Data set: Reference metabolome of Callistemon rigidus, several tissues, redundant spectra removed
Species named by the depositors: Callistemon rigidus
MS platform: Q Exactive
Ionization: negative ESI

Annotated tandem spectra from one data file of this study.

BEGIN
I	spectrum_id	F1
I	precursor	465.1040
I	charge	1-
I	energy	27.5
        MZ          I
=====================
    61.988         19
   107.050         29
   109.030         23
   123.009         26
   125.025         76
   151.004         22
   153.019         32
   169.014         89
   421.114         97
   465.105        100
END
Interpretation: Ion formula C21H21O12-; adduct and structure open.

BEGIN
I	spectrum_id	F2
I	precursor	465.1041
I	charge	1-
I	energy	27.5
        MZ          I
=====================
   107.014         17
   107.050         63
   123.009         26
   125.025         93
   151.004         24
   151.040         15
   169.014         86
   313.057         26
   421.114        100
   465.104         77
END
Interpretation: Likely formula C21H22O12 ([M-H]-, ion C21H21O12-).

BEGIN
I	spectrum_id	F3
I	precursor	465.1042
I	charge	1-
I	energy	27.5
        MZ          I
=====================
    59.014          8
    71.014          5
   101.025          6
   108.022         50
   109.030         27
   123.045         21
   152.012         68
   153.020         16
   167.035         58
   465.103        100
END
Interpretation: Likely formula C21H22O12 ([M-H]-, ion C21H21O12-).
Structure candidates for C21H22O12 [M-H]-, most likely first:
COc1cc(C(=O)OCC2OC(Oc3ccc(O)c(C(=O)O)c3)C(O)C(O)C2O)ccc1O (30%)
COc1cc(C(=O)O)ccc1OC1OC(COC(=O)c2cc(O)ccc2O)C(O)C(O)C1O (5%)
something else (65%)

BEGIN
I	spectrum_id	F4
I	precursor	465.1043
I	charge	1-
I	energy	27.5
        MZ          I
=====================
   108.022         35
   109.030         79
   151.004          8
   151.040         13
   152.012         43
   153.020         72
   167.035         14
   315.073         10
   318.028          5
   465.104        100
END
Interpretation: Likely formula C21H22O12 ([M-H]-, ion C21H21O12-).
Structure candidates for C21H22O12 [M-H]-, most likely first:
COc1cc(C(=O)OCC2OC(Oc3ccc(O)c(C(=O)O)c3)C(O)C(O)C2O)ccc1O (30%)
COc1cc(C(=O)O)ccc1OC1OC(COC(=O)c2cc(O)ccc2O)C(O)C(O)C1O (5%)
something else (65%)

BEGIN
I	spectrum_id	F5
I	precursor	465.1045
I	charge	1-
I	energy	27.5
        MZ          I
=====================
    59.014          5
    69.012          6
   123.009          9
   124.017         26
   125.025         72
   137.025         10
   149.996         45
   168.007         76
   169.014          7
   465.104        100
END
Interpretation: Fragments: 137.025 C7H5O3-, 125.025 C6H5O3-. Likely formula C21H22O12 ([M-H]-, ion C21H21O12-).

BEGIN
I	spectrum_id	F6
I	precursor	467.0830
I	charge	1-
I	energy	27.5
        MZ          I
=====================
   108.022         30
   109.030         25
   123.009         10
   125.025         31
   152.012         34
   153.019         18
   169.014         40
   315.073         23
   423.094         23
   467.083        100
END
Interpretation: Likely formula C20H20O13 ([M-H]-, ion C20H19O13-).

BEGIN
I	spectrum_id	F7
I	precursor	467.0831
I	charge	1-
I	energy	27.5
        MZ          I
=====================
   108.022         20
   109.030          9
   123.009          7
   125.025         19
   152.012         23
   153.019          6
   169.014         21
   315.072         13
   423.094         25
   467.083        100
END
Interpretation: Likely formula C20H20O13 ([M-H]-, ion C20H19O13-).

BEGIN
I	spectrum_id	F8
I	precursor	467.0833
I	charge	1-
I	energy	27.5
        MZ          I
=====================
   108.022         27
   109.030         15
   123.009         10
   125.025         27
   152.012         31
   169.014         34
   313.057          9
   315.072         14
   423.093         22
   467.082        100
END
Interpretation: Fragment formulas: 423.093 C19H19O11-, 315.072 C13H15O9-, 313.057 C13H13O9-, 169.014 C7H5O5-, 125.025 C6H5O3-, 109.030 C6H5O2-. Likely formula C20H20O13 ([M-H]-, ion C20H19O13-).

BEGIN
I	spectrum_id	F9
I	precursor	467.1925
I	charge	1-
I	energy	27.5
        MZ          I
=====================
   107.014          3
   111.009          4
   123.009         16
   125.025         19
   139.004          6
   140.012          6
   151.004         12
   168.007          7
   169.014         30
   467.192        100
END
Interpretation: Likely formula C23H32O10 ([M-H]-, ion C23H31O10-).
Structure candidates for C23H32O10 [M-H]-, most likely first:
CC1=CCC(C(C)(C)OC2OC(COC(=O)c3cc(O)c(O)c(O)c3)C(O)C(O)C2O)CC1 (12%)
CC1(C)C2CCC1(C)C(OC1OC(COC(=O)c3cc(O)c(O)c(O)c3)C(O)C(O)C1O)C2 (in silico) (3%)
something else (85%)

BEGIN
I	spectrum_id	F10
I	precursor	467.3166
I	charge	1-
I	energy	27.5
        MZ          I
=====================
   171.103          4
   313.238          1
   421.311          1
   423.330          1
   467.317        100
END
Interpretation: Ion formula C30H43O4-; adduct and structure open.

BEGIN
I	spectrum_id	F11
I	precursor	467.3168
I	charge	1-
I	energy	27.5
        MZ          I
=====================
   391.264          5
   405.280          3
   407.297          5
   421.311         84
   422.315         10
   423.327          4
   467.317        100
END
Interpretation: Ion formula C30H43O4-; adduct and structure open. Likely class: Prenol lipids.

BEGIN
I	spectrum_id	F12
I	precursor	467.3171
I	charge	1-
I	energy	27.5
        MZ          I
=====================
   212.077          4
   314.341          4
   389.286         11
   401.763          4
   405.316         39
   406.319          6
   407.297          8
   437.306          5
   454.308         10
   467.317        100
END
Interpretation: Assigned ions: 407.297 C28H39O2-, 405.316 C29H41O-, 389.286 C28H37O-. Ion formula C30H43O4-; adduct and structure open.

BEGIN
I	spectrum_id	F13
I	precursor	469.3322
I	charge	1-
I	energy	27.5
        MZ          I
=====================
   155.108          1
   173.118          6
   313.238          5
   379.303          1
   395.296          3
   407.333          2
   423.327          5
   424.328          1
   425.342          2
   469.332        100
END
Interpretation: Ion formula C30H45O4-; adduct and structure open.

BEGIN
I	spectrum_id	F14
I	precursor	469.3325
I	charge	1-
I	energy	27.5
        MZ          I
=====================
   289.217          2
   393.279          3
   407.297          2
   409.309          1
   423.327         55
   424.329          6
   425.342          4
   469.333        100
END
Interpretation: Ion formula C30H45O4-; adduct and structure open. Likely class: Prenol lipids.

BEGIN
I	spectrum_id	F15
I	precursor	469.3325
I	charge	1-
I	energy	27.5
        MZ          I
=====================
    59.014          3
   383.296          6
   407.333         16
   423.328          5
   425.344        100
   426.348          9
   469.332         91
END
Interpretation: Fragment formulas: 425.344 C29H45O2-, 407.333 C29H43O-. Ion formula C30H45O4-; adduct and structure open.

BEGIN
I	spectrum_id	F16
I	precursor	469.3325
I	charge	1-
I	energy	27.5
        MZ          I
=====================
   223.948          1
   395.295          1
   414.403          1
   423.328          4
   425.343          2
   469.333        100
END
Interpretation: Fragments: 425.343 C29H45O2-, 423.328 C29H43O2-, 395.295 C27H39O2-. Ion formula C30H45O4-; adduct and structure open. Likely class: Prenol lipids.

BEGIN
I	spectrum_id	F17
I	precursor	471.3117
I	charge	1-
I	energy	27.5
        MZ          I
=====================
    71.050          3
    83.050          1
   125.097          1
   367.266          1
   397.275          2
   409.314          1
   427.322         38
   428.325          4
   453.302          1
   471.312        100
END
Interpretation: Peaks explained: 427.322 C28H43O3-, 397.275 C26H37O3-, 71.050 C4H7O-. Ion formula C29H43O5-; adduct and structure open.

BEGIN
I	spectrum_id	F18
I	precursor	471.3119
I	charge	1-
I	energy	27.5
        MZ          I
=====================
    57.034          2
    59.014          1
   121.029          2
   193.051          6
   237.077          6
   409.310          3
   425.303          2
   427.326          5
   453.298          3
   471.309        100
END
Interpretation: Ion formula C29H43O5-; adduct and structure open.

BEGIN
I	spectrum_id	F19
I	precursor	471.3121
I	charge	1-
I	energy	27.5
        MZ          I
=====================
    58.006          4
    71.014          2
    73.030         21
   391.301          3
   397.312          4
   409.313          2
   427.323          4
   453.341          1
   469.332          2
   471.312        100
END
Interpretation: Ion formula C29H43O5-; adduct and structure open.

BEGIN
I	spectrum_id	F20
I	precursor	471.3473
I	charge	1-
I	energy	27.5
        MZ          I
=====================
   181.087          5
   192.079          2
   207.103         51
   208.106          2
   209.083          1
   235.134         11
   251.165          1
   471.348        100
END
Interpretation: Ion formula C30H47O4-; adduct and structure open.

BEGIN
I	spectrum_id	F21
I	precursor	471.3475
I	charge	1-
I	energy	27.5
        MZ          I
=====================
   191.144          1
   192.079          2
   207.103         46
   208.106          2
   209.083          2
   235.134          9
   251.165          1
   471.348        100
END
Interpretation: Ion formula C30H47O4-; adduct and structure open.

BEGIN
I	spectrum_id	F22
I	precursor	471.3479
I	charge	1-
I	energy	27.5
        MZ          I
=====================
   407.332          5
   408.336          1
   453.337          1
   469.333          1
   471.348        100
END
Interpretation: Ion formula C30H47O4-; adduct and structure open.

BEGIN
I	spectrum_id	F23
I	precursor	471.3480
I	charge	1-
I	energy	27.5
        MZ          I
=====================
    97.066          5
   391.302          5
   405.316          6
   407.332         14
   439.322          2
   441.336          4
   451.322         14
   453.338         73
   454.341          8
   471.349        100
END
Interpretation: Fragments: 453.338 C30H45O3-, 407.332 C29H43O-, 405.316 C29H41O-, 391.302 C28H39O-. Ion formula C30H47O4-; adduct and structure open. Likely class: Prenol lipids.

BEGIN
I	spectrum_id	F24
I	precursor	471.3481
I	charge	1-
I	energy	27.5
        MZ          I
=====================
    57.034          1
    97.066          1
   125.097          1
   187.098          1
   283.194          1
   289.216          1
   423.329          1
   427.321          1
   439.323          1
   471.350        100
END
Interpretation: Ion formula C30H47O4-; adduct and structure open.

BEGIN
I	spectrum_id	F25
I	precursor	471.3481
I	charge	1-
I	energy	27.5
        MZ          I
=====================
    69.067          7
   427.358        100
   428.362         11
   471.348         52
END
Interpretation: Ion formula C30H47O4-; adduct and structure open.

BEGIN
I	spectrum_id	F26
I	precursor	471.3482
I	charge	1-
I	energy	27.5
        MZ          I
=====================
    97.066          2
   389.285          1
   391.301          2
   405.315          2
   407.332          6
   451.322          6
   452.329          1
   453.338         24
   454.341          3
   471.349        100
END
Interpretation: Fragments: 453.338 C30H45O3-, 407.332 C29H43O-, 97.066 C6H9O-. Ion formula C30H47O4-; adduct and structure open. Likely class: Prenol lipids.

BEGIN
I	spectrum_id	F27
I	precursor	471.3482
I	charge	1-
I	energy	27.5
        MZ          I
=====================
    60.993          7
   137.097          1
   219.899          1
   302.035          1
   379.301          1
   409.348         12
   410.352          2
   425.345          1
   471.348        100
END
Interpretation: Fragments: 409.348 C29H45O-, 60.993 CHO3-. Ion formula C30H47O4-; adduct and structure open.

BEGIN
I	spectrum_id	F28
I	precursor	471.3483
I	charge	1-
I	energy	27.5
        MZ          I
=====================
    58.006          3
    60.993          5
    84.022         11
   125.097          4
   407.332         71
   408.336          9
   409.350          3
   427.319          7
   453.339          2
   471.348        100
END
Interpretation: Ion formula C30H47O4-; adduct and structure open. Likely class: Prenol lipids.

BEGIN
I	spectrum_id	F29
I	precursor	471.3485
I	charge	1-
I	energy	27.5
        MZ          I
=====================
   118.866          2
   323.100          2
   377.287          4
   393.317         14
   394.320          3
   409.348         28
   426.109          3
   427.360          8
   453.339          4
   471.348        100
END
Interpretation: Assigned ions: 427.360 C29H47O2-, 409.348 C29H45O-, 393.317 C28H41O-. Ion formula C30H47O4-; adduct and structure open. Likely class: Prenol lipids.

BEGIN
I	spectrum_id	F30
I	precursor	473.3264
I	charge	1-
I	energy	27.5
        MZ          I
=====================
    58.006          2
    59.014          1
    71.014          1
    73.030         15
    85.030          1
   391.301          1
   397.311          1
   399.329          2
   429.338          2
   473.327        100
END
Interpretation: Ion formula C29H45O5-; adduct and structure open.
